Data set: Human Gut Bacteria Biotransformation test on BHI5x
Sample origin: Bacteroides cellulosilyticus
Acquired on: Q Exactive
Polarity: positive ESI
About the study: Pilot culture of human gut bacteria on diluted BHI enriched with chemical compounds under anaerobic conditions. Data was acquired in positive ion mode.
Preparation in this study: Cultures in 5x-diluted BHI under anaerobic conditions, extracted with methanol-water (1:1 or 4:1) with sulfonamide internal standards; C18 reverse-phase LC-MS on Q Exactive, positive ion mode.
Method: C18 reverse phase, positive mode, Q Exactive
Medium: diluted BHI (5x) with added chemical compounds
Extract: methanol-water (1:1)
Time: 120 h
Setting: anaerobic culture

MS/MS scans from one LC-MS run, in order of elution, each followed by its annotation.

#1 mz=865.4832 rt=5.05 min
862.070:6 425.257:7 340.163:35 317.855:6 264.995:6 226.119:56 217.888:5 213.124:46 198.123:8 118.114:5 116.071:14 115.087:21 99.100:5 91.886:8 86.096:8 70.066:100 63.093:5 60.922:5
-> C39H65N10O12+; most likely C39H64N10O12 as [M+H]+. No structure assigned. Class: Polypeptides.
Assigned peaks: 70.066 = C4H8N+; 86.096 = C5H12N+; 115.087 = C5H11N2O+; 116.071 = C5H10NO2+; 198.123 = C9H16N3O2+; 213.124 = C10H17N2O3+; 226.119 = C10H16N3O3+

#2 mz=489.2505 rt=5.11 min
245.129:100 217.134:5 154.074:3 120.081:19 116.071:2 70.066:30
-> The ion is C28H33N4O4+. Class: Carboxylic acids and derivatives.
Assigned peaks: 70.066 = C4H8N+; 120.081 = C8H10N+; 217.134 = C13H17N2O+; 245.129 = C14H17N2O2+

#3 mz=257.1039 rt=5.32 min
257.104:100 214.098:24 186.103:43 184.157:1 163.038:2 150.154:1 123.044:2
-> The ion is C13H13N4O2+.
Assigned peaks: 123.044 = C7H7O2+; 186.103 = C11H12N3+ (loss of C2HNO2); 214.098 = C12H12N3O+ (loss of HNCO); 257.104 = C13H13N4O2+ (precursor)

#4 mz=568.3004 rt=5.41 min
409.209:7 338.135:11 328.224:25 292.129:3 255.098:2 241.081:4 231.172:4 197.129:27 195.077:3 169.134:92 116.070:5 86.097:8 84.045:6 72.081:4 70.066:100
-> C26H42N5O9+; most likely C26H41N5O9 as [M+H]+. No structure assigned.
Ranked candidates for C26H41N5O9 [M+H]+: CC(C)CC(NC(=O)C(NC(=O)C1CCCN1C(=O)C(CCC(=O)O)NC(=O)C1CCC(=O)N1)C(C)C)C(=O)O (in silico), p=12%; not listed, p=88%
Assigned peaks: 70.066 = C4H8N+; 72.081 = C4H10N+; 84.045 = C4H6NO+; 86.097 = C5H12N+; 116.070 = C5H10NO2+; 169.134 = C9H17N2O+; 197.129 = C10H17N2O2+; 328.224 = C16H30N3O4+; 338.135 = C15H20N3O6+; 409.209 = C19H29N4O6+

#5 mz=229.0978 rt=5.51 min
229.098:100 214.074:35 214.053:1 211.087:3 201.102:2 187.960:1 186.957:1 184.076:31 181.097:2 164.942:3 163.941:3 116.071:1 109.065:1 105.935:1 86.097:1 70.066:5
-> Level 4: C13H13N2O2+.
Assigned peaks: 70.066 = C4H8N+; 184.076 = C12H10NO+ (loss of CH3NO); 201.102 = C12H13N2O+ (loss of CO); 211.087 = C13H11N2O+ (loss of H2O); 214.074 = C12H10N2O2+•; 229.098 = C13H13N2O2+ (precursor)

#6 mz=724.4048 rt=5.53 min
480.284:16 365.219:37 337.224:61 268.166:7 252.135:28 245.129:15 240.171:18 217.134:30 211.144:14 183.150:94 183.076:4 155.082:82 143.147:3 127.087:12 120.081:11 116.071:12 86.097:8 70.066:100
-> C37H54N7O8+; most likely C37H53N7O8 as [M+H]+. No structure assigned.
Ranked candidates for C37H53N7O8 [M+H]+: CCC(C)C(NC(=O)C1CCCN1C(=O)CNC(=O)C1CCCN1C(=O)C(Cc1ccccc1)NC(=O)C1CCCN1)C(=O)N1CCCC1C(=O)O (in silico), p=9%; CC(C)CC(NC(=O)C1CCCN1C(=O)CNC(=O)C1CCCN1C(=O)C(Cc1ccccc1)NC(=O)C1CCCN1)C(=O)N1CCCC1C(=O)O (in silico), p=3%; not listed, p=88%
Assigned peaks: 70.066 = C4H8N+; 86.097 = C5H12N+; 116.071 = C5H10NO2+; 120.081 = C8H10N+; 127.087 = C6H11N2O+; 155.082 = C7H11N2O2+; 183.150 = C10H19N2O+; 211.144 = C11H19N2O2+; 217.134 = C13H17N2O+; 240.171 = C12H22N3O2+; 245.129 = C14H17N2O2+; 252.135 = C12H18N3O3+; 268.166 = C13H22N3O3+; 337.224 = C17H29N4O3+; 365.219 = C18H29N4O4+

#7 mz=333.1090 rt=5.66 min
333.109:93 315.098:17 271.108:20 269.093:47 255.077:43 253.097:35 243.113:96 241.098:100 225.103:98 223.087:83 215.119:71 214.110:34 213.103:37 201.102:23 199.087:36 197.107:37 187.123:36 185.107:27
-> C16H17N2O6+; most likely C16H16N2O6 as [M+H]+. No structure assigned.
Assigned peaks: 185.107 = C12H13N2+; 187.123 = C12H15N2+; 197.107 = C13H13N2+; 199.087 = C12H11N2O+; 201.102 = C12H13N2O+; 213.103 = C13H13N2O+; 214.110 = C13H14N2O+•; 215.119 = C13H15N2O+; 223.087 = C14H11N2O+; 225.103 = C14H13N2O+; 241.098 = C14H13N2O2+ (loss of C2H4O4); 243.113 = C14H15N2O2+ (loss of C2H2O4); 253.097 = C15H13N2O2+ (loss of CH4O4); 255.077 = C14H11N2O3+ (loss of C2H6O3); 269.093 = C15H13N2O3+ (loss of CH2O2 + H2O); 271.108 = C15H15N2O3+ (loss of CH2O3); 315.098 = C16H15N2O5+ (loss of H2O); 333.109 = C16H17N2O6+ (precursor)

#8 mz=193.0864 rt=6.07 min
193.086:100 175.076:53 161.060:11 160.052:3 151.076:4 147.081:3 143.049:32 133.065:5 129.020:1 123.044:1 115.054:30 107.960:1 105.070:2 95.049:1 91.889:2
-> The ion is C11H13O3+.
Assigned peaks: 105.070 = C8H9+ (loss of C3H4O3); 115.054 = C9H7+ (loss of C2H6O3); 133.065 = C9H9O+ (loss of C2H4O2); 143.049 = C10H7O+ (loss of CH6O2); 147.081 = C10H11O+ (loss of CH2O2); 151.076 = C9H11O2+ (loss of C2H2O); 161.060 = C10H9O2+ (loss of CH4O); 175.076 = C11H11O2+ (loss of H2O); 193.086 = C11H13O3+ (precursor)

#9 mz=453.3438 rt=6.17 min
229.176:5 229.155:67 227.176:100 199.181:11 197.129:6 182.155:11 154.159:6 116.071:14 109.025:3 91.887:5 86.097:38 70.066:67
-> The ion is C24H45N4O4+.
Assigned peaks: 70.066 = C4H8N+; 86.097 = C5H12N+; 116.071 = C5H10NO2+; 154.159 = C10H20N+; 182.155 = C11H20NO+; 197.129 = C10H17N2O2+; 199.181 = C11H23N2O+; 227.176 = C12H23N2O2+; 229.155 = C11H21N2O3+

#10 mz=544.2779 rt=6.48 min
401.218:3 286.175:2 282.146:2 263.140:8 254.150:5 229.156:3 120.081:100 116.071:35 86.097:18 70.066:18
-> The ion is C27H38N5O7+.
Assigned peaks: 70.066 = C4H8N+; 86.097 = C5H12N+; 116.071 = C5H10NO2+; 120.081 = C8H10N+; 254.150 = C12H20N3O3+; 263.140 = C14H19N2O3+

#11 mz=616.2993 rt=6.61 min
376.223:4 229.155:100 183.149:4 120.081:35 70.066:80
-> C30H42N5O9+; most likely C30H41N5O9 as [M+H]+. No structure assigned.
Ranked candidates for C30H41N5O9 [M+H]+: CCC(C)C(NC(=O)C1CCCN1C(=O)C(Cc1ccccc1)NC(=O)C(CCC(=O)O)NC(=O)C1CCC(=O)N1)C(=O)O (in silico), p=12%; CC(C)CC(NC(=O)C1CCCN1C(=O)C(Cc1ccccc1)NC(=O)C(CCC(=O)O)NC(=O)C1CCC(=O)N1)C(=O)O (in silico), p=9%; not listed, p=79%
Assigned peaks: 70.066 = C4H8N+; 120.081 = C8H10N+; 183.149 = C10H19N2O+; 229.155 = C11H21N2O3+

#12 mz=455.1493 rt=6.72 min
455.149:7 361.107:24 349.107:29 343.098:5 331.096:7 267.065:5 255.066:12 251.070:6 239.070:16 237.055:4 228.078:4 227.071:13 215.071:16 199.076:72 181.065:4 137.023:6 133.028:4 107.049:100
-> [M+H]+, C28H22O6, Oc1ccc(C=Cc2cc(O)cc3c2C(c2cc(O)cc(O)c2)C(c2ccc(O)cc2)O3)cc1, epsilon-viniferin [level 2].
Assigned peaks: 107.049 = C7H7O+; 137.023 = C7H5O3+; 199.076 = C13H11O2+; 215.071 = C13H11O3+; 227.071 = C14H11O3+; 239.070 = C15H11O3+; 251.070 = C16H11O3+; 255.066 = C15H11O4+; 267.065 = C16H11O4+; 343.098 = C22H15O4+; 349.107 = C21H17O5+; 361.107 = C22H17O5+ (loss of C6H6O); 455.149 = C28H23O6+ (precursor)

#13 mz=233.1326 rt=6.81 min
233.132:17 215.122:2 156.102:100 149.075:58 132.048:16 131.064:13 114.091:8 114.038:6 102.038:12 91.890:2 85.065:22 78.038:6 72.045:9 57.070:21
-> C10H21N2O2S+; most likely C10H20N2O2S as [M+H]+. No structure assigned. Class: Carboxylic acids and derivatives.
Ranked candidates for C10H20N2O2S [M+H]+: CCC(C)C(=O)NCCC(=O)NCCS (in silico), p=15%; not listed, p=85%
Assigned peaks: 57.070 = C4H9+; 72.045 = C3H6NO+; 78.038 = C2H8NS+; 85.065 = C5H9O+; 102.038 = C4H8NS+; 114.038 = C5H8NS+; 114.091 = C6H12NO+; 131.064 = C5H11N2S+; 132.048 = C5H10NOS+; 149.075 = C5H13N2OS+ (loss of C5H8O); 156.102 = C8H14NO2+ (loss of C2H7NS); 233.132 = C10H21N2O2S+ (precursor)

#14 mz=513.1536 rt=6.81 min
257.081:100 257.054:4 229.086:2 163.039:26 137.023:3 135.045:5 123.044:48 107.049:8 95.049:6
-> The ion is C30H25O8+. Class: Isoflavonoids.
Assigned peaks: 95.049 = C6H7O+; 107.049 = C7H7O+; 123.044 = C7H7O2+; 135.045 = C8H7O2+; 163.039 = C9H7O3+; 257.081 = C15H13O4+

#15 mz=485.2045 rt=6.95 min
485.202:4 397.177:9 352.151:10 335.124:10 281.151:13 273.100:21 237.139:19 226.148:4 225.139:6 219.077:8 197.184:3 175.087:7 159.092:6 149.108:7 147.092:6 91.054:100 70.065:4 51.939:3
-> C24H29N4O7+; most likely C24H28N4O7 as [M+H]+. No structure assigned.
Assigned peaks: 91.054 = C7H7+; 147.092 = C9H11N2+; 149.108 = C9H13N2+; 159.092 = C10H11N2+; 175.087 = C10H11N2O+; 219.077 = C11H11N2O3+; 225.139 = C15H17N2+; 237.139 = C16H17N2+; 273.100 = C15H15NO4+•; 281.151 = C14H21N2O4+; 335.124 = C16H19N2O6+; 352.151 = C16H22N3O6+; 397.177 = C22H25N2O5+ (loss of C2H4N2O2); 485.202 = C24H29N4O7+ (precursor)

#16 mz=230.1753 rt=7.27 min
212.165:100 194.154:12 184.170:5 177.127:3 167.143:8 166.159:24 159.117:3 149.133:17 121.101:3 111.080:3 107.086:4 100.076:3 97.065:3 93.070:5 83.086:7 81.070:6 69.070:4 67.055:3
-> C12H24NO3+; most likely C12H23NO3 as [M+H]+. No structure assigned. Class: Fatty Acyls.
Ranked candidates for C12H23NO3 [M+H]+: 12-amino-12-oxododecanoic acid, NC(=O)CCCCCCCCCCC(=O)O (in silico), p=21%; not listed, p=79%
Assigned peaks: 69.070 = C5H9+; 81.070 = C6H9+; 83.086 = C6H11+; 93.070 = C7H9+; 149.133 = C11H17+ (loss of CH7NO3); 166.159 = C11H20N+ (loss of CH2O2 + H2O); 167.143 = C11H19O+ (loss of CH5NO2); 184.170 = C11H22NO+ (loss of CH2O2); 194.154 = C12H20NO+ (loss of 2 H2O); 212.165 = C12H22NO2+ (loss of H2O)

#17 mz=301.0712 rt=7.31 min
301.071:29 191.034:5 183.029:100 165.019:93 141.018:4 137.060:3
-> The ion is C16H13O6+.
Assigned peaks: 141.018 = C6H5O4+; 165.019 = C8H5O4+; 183.029 = C8H7O5+; 191.034 = C10H7O4+; 301.071 = C16H13O6+ (precursor)

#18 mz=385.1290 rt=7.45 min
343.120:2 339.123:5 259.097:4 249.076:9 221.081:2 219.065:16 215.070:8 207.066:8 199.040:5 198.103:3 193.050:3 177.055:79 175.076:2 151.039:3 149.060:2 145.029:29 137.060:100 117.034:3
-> The ion is C21H21O7+.
Assigned peaks: 137.060 = C8H9O2+; 145.029 = C9H5O2+; 177.055 = C10H9O3+; 199.040 = C12H7O3+; 207.066 = C11H11O4+; 215.070 = C13H11O3+; 219.065 = C12H11O4+; 249.076 = C13H13O5+; 259.097 = C15H15O4+; 339.123 = C20H19O5+ (loss of CH2O2)

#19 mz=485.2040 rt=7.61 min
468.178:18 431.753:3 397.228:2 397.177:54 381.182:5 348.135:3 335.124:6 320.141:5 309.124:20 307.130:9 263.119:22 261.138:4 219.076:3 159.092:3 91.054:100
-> The ion is C24H29N4O7+.
Assigned peaks: 91.054 = C7H7+; 261.138 = C18H17N2+; 263.119 = C17H15N2O+; 307.130 = C15H19N2O5+; 309.124 = C18H17N2O3+; 320.141 = C19H18N3O2+; 335.124 = C16H19N2O6+; 381.182 = C22H25N2O4+; 397.177 = C22H25N2O5+ (loss of C2H4N2O2); 468.178 = C24H26N3O7+ (loss of NH3)

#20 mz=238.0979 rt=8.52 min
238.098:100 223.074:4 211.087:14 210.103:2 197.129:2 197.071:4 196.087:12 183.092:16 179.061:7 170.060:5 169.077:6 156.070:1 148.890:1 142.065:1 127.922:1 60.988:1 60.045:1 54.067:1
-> The ion is C14H12N3O+.
Assigned peaks: 60.045 = C2H6NO+; 142.065 = C10H8N+ (loss of C4H4N2O); 169.077 = C11H9N2+ (loss of C3H3NO); 170.060 = C11H8NO+ (loss of C3H4N2); 179.061 = C12H7N2+ (loss of C2H5NO); 183.092 = C12H11N2+ (loss of C2HNO); 196.087 = C12H10N3+ (loss of C2H2O); 197.071 = C12H9N2O+ (loss of C2H3N); 210.103 = C13H12N3+ (loss of CO); 211.087 = C13H11N2O+ (loss of HCN); 223.074 = C13H9N3O+•; 238.098 = C14H12N3O+ (precursor)

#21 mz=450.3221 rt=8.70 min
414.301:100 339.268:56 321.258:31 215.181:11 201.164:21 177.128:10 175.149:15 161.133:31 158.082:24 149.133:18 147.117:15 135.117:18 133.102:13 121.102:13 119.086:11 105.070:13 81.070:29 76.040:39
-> Glycoursodeoxycholic acid, C26H43NO5, [M+H]+, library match (level 2). SMILES C(CC(=O)NCC(=O)O)C(C)C1CCC2C3C(O)CC4CC(O)CCC4(C)C3CCC12C.
Assigned peaks: 76.040 = C2H6NO2+; 81.070 = C6H9+; 105.070 = C8H9+; 119.086 = C9H11+; 121.102 = C9H13+; 133.102 = C10H13+; 135.117 = C10H15+; 147.117 = C11H15+; 149.133 = C11H17+; 158.082 = C7H12NO3+ (*C(C)CCC(=O)NCC(=O)O); 161.133 = C12H17+; 175.149 = C13H19+; 177.128 = C12H17O+; 201.164 = C15H21+; 321.258 = C24H33+; 339.268 = C24H35O+; 414.301 = C26H40NO3+ (loss of 2 H2O)

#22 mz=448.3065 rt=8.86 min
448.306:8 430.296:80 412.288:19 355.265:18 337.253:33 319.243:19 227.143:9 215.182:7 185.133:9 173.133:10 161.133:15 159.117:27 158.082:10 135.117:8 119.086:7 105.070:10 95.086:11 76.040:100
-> The ion is C26H42NO5+. Class: Steroids and steroid derivatives.
Assigned peaks: 76.040 = C2H6NO2+; 95.086 = C7H11+; 105.070 = C8H9+; 119.086 = C9H11+; 135.117 = C10H15+; 158.082 = C7H12NO3+; 159.117 = C12H15+; 161.133 = C12H17+; 173.133 = C13H17+; 185.133 = C14H17+; 227.143 = C16H19O+; 337.253 = C24H33O+; 355.265 = C24H35O2+ (loss of C2H7NO3); 430.296 = C26H40NO4+ (loss of H2O); 448.306 = C26H42NO5+ (precursor)

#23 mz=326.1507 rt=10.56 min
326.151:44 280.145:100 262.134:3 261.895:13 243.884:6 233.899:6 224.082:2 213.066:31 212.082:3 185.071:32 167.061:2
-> C18H20N3O3+; most likely C18H19N3O3 as [M+H]+. No structure assigned.
Ranked candidates for C18H19N3O3 [M+H]+: CCC(C)C(NC(=O)c1cc2c(cn1)[nH]c1ccccc12)C(=O)O, p=5%; CC(C)CC(NC(=O)c1nccc2c1[nH]c1ccccc12)C(=O)O (in silico), p=4%; CC(C)CC(NC(=O)c1cc2c(cn1)[nH]c1ccccc12)C(=O)O, p=3%; not listed, p=88%
Assigned peaks: 185.071 = C11H9N2O+; 213.066 = C12H9N2O2+; 280.145 = C17H18N3O+ (loss of CH2O2); 326.151 = C18H20N3O3+ (precursor)

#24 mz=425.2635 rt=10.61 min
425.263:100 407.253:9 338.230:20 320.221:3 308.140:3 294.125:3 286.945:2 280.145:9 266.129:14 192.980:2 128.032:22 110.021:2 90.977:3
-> C20H38N2NaO6+; most likely C20H38N2O6 as [M+Na]+. No structure assigned. Another ion of the same compound would help confirm this.
Assigned peaks: 110.021 = C3H5NNaO2+; 128.032 = C3H7NNaO3+; 338.230 = C17H33NNaO4+ (loss of C3H5NO2); 407.253 = C20H36N2NaO5+ (loss of H2O); 425.263 = C20H38N2NaO6+ (precursor)

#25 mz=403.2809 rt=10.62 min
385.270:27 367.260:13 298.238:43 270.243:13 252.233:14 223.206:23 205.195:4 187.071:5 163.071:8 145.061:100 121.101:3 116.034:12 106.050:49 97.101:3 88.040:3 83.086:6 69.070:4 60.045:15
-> C20H39N2O6+; most likely C20H38N2O6 as [M+H]+. No structure assigned.
Ranked candidates for C20H38N2O6 [M+H]+: CC(C)CCCCCCCCCC(O)CC(=O)NCC(=O)NC(CO)C(=O)O (in silico), p=12%; CCCCCCCCCCCCC(O)CC(=O)NCC(=O)NC(CO)C(=O)O (in silico), p=6%; not listed, p=82%
Assigned peaks: 60.045 = C2H6NO+; 69.070 = C5H9+; 83.086 = C6H11+; 106.050 = C3H8NO3+; 116.034 = C4H6NO3+; 145.061 = C5H9N2O3+; 163.071 = C5H11N2O4+; 187.071 = C7H11N2O4+; 223.206 = C15H27O+; 252.233 = C16H30NO+; 270.243 = C16H32NO2+; 298.238 = C17H32NO3+; 367.260 = C20H35N2O4+ (loss of 2 H2O); 385.270 = C20H37N2O5+ (loss of H2O)

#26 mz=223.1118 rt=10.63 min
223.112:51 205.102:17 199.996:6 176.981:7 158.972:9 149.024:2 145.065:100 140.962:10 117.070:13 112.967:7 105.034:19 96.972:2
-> C16H15O+; most likely C16H14O as [M+H]+. No structure assigned.
Ranked candidates for C16H14O [M+H]+: 4-phenyl-3,4-dihydro-2H-naphthalen-1-one, O=C1CCC(c2ccccc2)c2ccccc21, p=9%; Dypnone, CC(=CC(=O)c1ccccc1)c1ccccc1, p=7%; not listed, p=84%
Assigned peaks: 105.034 = C7H5O+; 117.070 = C9H9+; 145.065 = C10H9O+ (loss of C6H6); 205.102 = C16H13+ (loss of H2O); 223.112 = C16H15O+ (precursor)

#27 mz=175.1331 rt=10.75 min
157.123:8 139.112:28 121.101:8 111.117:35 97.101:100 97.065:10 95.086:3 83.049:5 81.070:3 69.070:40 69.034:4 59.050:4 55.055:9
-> C9H19O3+; most likely C9H18O3 as [M+H]+. No structure assigned.
Ranked candidates for C9H18O3 [M+H]+: Nonanoic acid, 3-hydroxy-, (S)-, CCCCCCC(O)CC(=O)O, p=6%; 3-hydroxy-4-methyloctanoic acid, CCCCC(C)C(O)CC(=O)O, p=5%; not listed, p=89%
Assigned peaks: 55.055 = C4H7+; 69.070 = C5H9+; 83.049 = C5H7O+ (loss of C4H12O2); 97.065 = C6H9O+ (loss of C3H10O2); 97.101 = C7H13+ (loss of C2H6O3); 111.117 = C8H15+ (loss of CH2O2 + H2O); 121.101 = C9H13+ (loss of 3 H2O); 139.112 = C9H15O+ (loss of 2 H2O); 157.123 = C9H17O2+ (loss of H2O)

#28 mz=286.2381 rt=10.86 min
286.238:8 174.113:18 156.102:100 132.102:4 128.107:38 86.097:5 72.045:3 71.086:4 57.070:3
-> C16H32NO3+; most likely C16H31NO3 as [M+H]+. No structure assigned.
Assigned peaks: 86.097 = C5H12N+; 128.107 = C7H14NO+; 132.102 = C6H14NO2+; 156.102 = C8H14NO2+; 174.113 = C8H16NO3+; 286.238 = C16H32NO3+ (precursor)

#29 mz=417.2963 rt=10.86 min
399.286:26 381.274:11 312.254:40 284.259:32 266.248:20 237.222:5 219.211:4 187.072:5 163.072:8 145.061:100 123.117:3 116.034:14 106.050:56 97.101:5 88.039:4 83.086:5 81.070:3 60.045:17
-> C21H41N2O6+; most likely C21H40N2O6 as [M+H]+. No structure assigned.
Ranked candidates for C21H40N2O6 [M+H]+: CCCCCCCCCCCCCC(O)CC(=O)NCC(=O)NC(CO)C(=O)O (in silico), p=15%; CC(C)CCCCCCCCCCC(O)CC(=O)NCC(=O)NC(CO)C(=O)O (in silico), p=6%; not listed, p=79%
Assigned peaks: 60.045 = C2H6NO+; 83.086 = C6H11+; 88.039 = C3H6NO2+; 97.101 = C7H13+; 106.050 = C3H8NO3+; 116.034 = C4H6NO3+; 145.061 = C5H9N2O3+; 163.072 = C5H11N2O4+; 187.072 = C7H11N2O4+; 219.211 = C16H27+; 237.222 = C16H29O+; 266.248 = C17H32NO+; 284.259 = C17H34NO2+; 312.254 = C18H34NO3+; 381.274 = C21H37N2O4+ (loss of 2 H2O); 399.286 = C21H39N2O5+ (loss of H2O)
